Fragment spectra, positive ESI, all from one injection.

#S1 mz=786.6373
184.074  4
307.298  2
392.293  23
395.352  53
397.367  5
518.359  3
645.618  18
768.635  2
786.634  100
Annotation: The ion is C45H89NO7P+. Likely class: Glycerophospholipids. Retention time: 530 s.
Peak assignments: 184.074 C5H15NO4P+; 392.293 C20H43NO4P+; 395.352 C25H47O3+; 397.367 C25H49O3+; 518.359 C27H53NO6P+; 645.618 C43H81O3+; 786.634 precursor

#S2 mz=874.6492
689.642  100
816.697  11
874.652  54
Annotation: The ion is C48H93NO10P+. Likely class: Glycerophospholipids. Retention time: 505 s.

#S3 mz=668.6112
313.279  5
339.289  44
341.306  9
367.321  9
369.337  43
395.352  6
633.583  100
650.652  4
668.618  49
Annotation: Ion C41H82NO5+, likely [M+NH4]+ of C41H78O5; structure open. Likely class: Glycerolipids. Retention time: 536 s.
Peak assignments: 339.289 C21H39O3+; 341.306 C21H41O3+; 367.321 C23H43O3+; 369.337 C23H45O3+; 395.352 C25H47O3+; 633.583 C41H77O4+ loss of H2O + NH3; 668.618 precursor

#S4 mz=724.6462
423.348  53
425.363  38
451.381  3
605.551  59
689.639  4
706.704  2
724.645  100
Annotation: Ion C44H86NO6+, likely [M+NH4]+ of C44H82O6; structure open. Likely class: Glycerolipids. Retention time: 570 s.
Peak assignments: 423.348 C26H47O4+; 425.363 C26H49O4+; 451.381 C28H51O4+; 605.551 C39H73O4+; 724.645 precursor

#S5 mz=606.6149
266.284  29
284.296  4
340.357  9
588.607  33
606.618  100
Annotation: The ion is C40H80NO2+. Likely class: Sphingolipids. Retention time: 519 s.
Peak assignments: 266.284 C18H36N+; 284.296 C18H38NO+; 340.357 C22H46NO+; 588.607 C40H78NO+ loss of H2O; 606.618 precursor

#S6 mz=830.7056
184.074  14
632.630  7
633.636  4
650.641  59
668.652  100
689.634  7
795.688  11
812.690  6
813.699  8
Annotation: The ion is C48H96NO9+. Retention time: 510 s.
Peak assignments: 184.074 C9H12O4+•; 633.636 C46H81+; 650.641 C46H82O+•; 668.652 C46H84O2+•; 689.634 C41H85O7+

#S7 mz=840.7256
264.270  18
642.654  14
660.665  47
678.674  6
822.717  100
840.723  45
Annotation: Ion C50H98NO8+, likely [M+H]+ of C50H97NO8; structure open. Likely class: Sphingolipids. Retention time: 533 s.
Peak assignments: 264.270 C18H34N+; 642.654 C44H84NO+; 660.665 C44H86NO2+; 678.674 C44H88NO3+; 822.717 C50H96NO7+ loss of H2O; 840.723 precursor

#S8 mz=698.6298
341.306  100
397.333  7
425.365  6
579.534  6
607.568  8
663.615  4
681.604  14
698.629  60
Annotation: The ion is C42H84NO6+. Likely class: Glycerolipids. Retention time: 568 s.
Peak assignments: 341.306 C21H41O3+; 397.333 C24H45O4+; 425.365 C26H49O4+; 579.534 C37H71O4+; 607.568 C39H75O4+ loss of C3H9NO2; 681.604 C42H81O6+ loss of NH3; 698.629 precursor

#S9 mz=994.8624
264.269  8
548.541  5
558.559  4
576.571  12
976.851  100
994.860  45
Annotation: Ion C60H116NO9+, likely [M+H]+ of C60H115NO9; structure open. Retention time: 579 s.
Peak assignments: 264.269 C18H34N+; 548.541 C36H70NO2+; 558.559 C38H72NO+; 576.571 C38H74NO2+; 976.851 C60H114NO8+ loss of H2O; 994.860 precursor
Ranked candidates for C60H115NO9 [M+H]+: CCCCCCCCCCCCCC=CC(O)C(COC1OC(CO)C(O)C(O)C1OC(=O)CCCCCCCCCCCCCCC)NC(=O)CCCCCCCCCCCCCCCCCCC (in silico): 0.17; CCCCCCCCCCCCCC=CC(O)C(COC1OC(COC(=O)CCCCCCCCCCCCCCC)C(O)C(O)C1O)NC(=O)CCCCCCCCCCCCCCCCCCC (in silico): 0.04; other: 0.79

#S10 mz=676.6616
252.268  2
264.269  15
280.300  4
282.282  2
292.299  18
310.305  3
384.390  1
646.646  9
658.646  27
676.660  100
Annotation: Lipid: Cer 44:2;O2 (C44H85NO3, [M+H]+). Sum composition; the individual chains are not resolved. Retention time: 522 s.
Peak assignments: 252.268 C17H34N+; 264.269 C18H34N+; 280.300 C19H38N+; 292.299 C20H38N+; 676.660 precursor

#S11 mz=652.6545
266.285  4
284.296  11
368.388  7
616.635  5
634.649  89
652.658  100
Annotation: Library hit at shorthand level: Cer 42:0;O2 | C42H85NO3 | [M+H]+. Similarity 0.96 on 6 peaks. Retention time: 515 s.
Peak assignments: 266.285 C18H36N+; 284.296 C18H38NO+; 368.388 C24H50NO+; 634.649 C42H84NO2+ loss of H2O; 652.658 precursor

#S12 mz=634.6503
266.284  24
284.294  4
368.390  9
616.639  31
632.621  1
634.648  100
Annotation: The ion is C42H84NO2+. Retention time: 547 s.
Peak assignments: 266.284 C18H36N+; 368.390 C24H50NO+; 616.639 C42H82NO+ loss of H2O; 634.648 precursor

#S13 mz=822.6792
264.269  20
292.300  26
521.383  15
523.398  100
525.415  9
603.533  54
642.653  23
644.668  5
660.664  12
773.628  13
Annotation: The ion is C49H92NO8+. Likely class: Glycerolipids. Retention time: 528 s.
Peak assignments: 264.269 C18H34N+; 292.300 C20H38N+; 521.383 C31H53O6+; 523.398 C31H55O6+; 525.415 C31H57O6+; 603.533 C39H71O4+; 642.653 C44H84NO+; 660.664 C44H86NO2+; 773.628 C48H85O7+ loss of CH7NO

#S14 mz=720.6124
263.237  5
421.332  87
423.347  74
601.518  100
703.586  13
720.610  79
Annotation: Ion C44H82NO6+, likely [M+NH4]+ of C44H78O6; structure open. Likely class: Glycerolipids. Retention time: 530 s.
Peak assignments: 263.237 C18H31O+; 421.332 C26H45O4+; 423.347 C26H47O4+; 601.518 C39H69O4+; 703.586 C44H79O6+ loss of NH3; 720.610 precursor

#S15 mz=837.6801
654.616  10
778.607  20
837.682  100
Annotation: Lipid SM 42:1;O2 (C47H95N2O6P, [M+Na]+); chains and positions are not fixed. Retention time: 518 s.
Peak assignments: 778.607 C44H86NNaO6P+ loss of C3H9N; 837.682 precursor

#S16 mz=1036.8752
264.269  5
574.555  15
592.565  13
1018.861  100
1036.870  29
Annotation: Ion C62H118NO10+, likely [M+H]+ of C62H117NO10; structure open. Likely class: Sphingolipids. Retention time: 572 s.
Peak assignments: 264.269 C18H34N+; 574.555 C38H72NO2+; 592.565 C38H74NO3+; 1018.861 C62H116NO9+ loss of H2O; 1036.870 precursor
Ranked candidates for C62H117NO10 [M+H]+: CCCCCCC=CCCCCCCCCCC(=O)OC1C(OCC(NC(=O)C(O)CCCCCCCCCCCCCCCCCC)C(O)C=CCCCCCCCCCCCCC)OC(CO)C(O)C1O: 0.30; CCCCCCC=CCCCCCCCCCC(=O)OC1C(OCC(NC(=O)C(O)CCCCCCCCCCCCCCCCCCCC)C(O)C=CCCCCCCCCCCC)OC(CO)C(O)C1O: 0.05; other: 0.65

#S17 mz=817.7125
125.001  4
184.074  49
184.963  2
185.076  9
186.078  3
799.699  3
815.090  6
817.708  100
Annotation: Lipid: SM 42:0;O2 (C47H97N2O6P, [M+H]+). Only the total of carbons and double bonds is known. Retention time: 520 s.
Peak assignments: 125.001 C2H6O4P+; 184.074 C5H15NO4P+

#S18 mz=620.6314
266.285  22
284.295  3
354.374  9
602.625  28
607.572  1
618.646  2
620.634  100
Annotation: The ion is C41H82NO2+. Likely class: Sphingolipids. Retention time: 532 s.
Peak assignments: 266.285 C18H36N+; 284.295 C18H38NO+; 354.374 C23H48NO+; 602.625 C41H80NO+ loss of H2O; 620.634 precursor
Ranked candidates for C41H81NO2 [M+H]+: CCCCCCCCCCCCCC=CC(O)C(C)NC(=O)CCCCCCCCCCCCCCCCCCCCCC (in silico): 0.21; other: 0.79

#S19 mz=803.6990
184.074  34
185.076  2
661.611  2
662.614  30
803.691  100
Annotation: SM 41:0;O2, C46H95N2O6P, [M+H]+; sphingomyelin by its class-specific fragments. Retention time: 508 s.
Peak assignments: 184.074 C5H15NO4P+

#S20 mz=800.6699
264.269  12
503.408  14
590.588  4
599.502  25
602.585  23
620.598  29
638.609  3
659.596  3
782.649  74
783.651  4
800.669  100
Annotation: Formula only (level 4): ion C50H90NO6+; adduct uncertain. Retention time: 564 s.
Peak assignments: 264.269 C18H34N+; 503.408 C32H55O4+; 590.588 C39H76NO2+; 599.502 C39H67O4+; 602.585 C40H76NO2+; 620.598 C40H78NO3+; 638.609 C40H80NO4+; 659.596 C43H79O4+; 782.649 C50H86O6+•

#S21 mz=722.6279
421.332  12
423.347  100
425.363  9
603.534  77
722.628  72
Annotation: Ion C44H84NO6+, likely [M+NH4]+ of C44H80O6; structure open. Likely class: Glycerolipids. Retention time: 550 s.
Peak assignments: 421.332 C26H45O4+; 423.347 C26H47O4+; 425.363 C26H49O4+; 603.534 C39H71O4+; 722.628 precursor

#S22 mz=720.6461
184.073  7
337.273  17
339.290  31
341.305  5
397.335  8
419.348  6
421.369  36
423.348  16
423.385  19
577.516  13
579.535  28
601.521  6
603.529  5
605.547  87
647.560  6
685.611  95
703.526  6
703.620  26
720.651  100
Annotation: Lipid: DG 42:3 (C45H82O5, [M+NH4]+). Sum composition; the individual chains are not resolved. Retention time: 545 s.
Peak assignments: 337.273 C21H37O3+; 339.290 C21H39O3+; 341.305 C21H41O3+; 397.335 C24H45O4+; 421.369 C27H49O3+; 423.348 C26H47O4+; 423.385 C27H51O3+; 579.535 C37H71O4+; 647.560 C41H75O5+ loss of C4H11N; 685.611 C45H81O4+ loss of H2O + NH3; 720.651 precursor

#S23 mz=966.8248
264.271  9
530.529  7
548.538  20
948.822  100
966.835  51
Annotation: Ion C58H112NO9+, likely [M+H]+ of C58H111NO9; structure open. Retention time: 562 s.
Peak assignments: 548.538 C36H70NO2+; 948.822 C58H110NO8+ loss of H2O; 966.835 precursor
Ranked candidates for C58H111NO9 [M+H]+: CCCCCCCCCCCCCC=CC(O)C(COC1OC(CO)C(O)C(O)C1OC(=O)CCCCCCCCCCCCCCC)NC(=O)CCCCCCCCCCCCCCCCC (in silico): 0.17; CCCCCCCCCCCCCC=CC(O)C(COC1OC(COC(=O)CCCCCCCCCCCCCCC)C(O)C(O)C1O)NC(=O)CCCCCCCCCCCCCCCCC (in silico): 0.03; other: 0.80

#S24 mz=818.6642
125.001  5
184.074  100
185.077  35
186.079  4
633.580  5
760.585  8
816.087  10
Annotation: [M+H]+ of PC 38:0, C46H92NO8P (rule-based lipid annotation). Retention time: 520 s.
Peak assignments: 125.001 C2H6O4P+; 184.074 C5H15NO4P+; 633.580 C41H77O4+; 760.585 C42H83NO8P+ loss of C4H10

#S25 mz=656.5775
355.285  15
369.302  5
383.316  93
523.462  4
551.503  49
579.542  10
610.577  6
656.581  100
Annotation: Ion C39H78NO6+, likely [M+NH4]+ of C39H74O6; structure open. Retention time: 535 s.
Peak assignments: 355.285 C21H39O4+; 369.302 C22H41O4+; 383.316 C23H43O4+; 551.503 C35H67O4+; 610.577 C38H76NO4+ loss of CH2O2; 656.581 precursor

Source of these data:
Organism or sample type: Mus musculus
Run details: method: QTOF positive mode; material: sciatic nerve; genotype: ob/+ heterozygote; strain: BTBR; time: 36 weeks of age; treatment: high-fat diet (54% kcal lard)
Project: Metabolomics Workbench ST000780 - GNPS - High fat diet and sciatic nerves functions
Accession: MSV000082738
